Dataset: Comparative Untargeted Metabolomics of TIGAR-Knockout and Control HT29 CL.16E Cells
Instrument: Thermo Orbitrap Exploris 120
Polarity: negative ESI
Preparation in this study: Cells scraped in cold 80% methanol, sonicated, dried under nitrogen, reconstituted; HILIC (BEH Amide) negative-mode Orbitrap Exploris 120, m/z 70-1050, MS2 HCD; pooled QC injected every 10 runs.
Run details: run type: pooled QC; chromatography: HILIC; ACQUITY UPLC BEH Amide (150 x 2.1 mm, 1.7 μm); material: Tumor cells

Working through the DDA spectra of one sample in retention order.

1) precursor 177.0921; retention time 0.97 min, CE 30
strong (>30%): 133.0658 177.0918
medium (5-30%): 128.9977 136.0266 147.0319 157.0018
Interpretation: Likely formula C11H14O2 ([M-H]-, ion C11H13O2-). (p = 0.98).
Possible structures for C11H14O2 [M-H]- (probability): 4-tert-Butylbenzoic acid, CC(C)(C)c1ccc(C(=O)O)cc1, p=30% | other, p=70%

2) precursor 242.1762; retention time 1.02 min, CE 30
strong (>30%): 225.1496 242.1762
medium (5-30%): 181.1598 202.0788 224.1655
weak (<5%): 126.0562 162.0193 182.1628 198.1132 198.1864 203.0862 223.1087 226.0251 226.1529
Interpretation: Main product ions: 225.1496 C13H21O3-, 181.1598 C12H21O-. Likely formula C13H25NO3 ([M-H]-, ion C13H24NO3-). Likely class: Fatty Acyls. (p = 0.95).
Possible structures for C13H25NO3 [M-H]- (probability): 13-amino-13-oxotridecanoic acid, NC(=O)CCCCCCCCCCCC(=O)O (in silico), p=18% | other, p=82%

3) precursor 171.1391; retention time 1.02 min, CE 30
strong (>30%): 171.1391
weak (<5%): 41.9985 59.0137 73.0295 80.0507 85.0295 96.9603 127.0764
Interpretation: Fragments: 127.0764 C7H11O2-, 73.0295 C3H5O2-, 59.0137 C2H3O2-. Likely formula C10H20O2 ([M-H]-, ion C10H19O2-). (p = 0.99).
Possible structures for C10H20O2 [M-H]- (probability): 2,3,4,5-tetramethylhexanoic acid, CC(C)C(C)C(C)C(C)C(=O)O, p=5% | 2,4-dimethyl-3-propan-2-ylpentanoic acid, CC(C)C(C(C)C)C(C)C(=O)O, p=4% | 3,3-diethyl-2-methylpentanoic acid, CCC(CC)(CC)C(C)C(=O)O, p=4% | other, p=87%
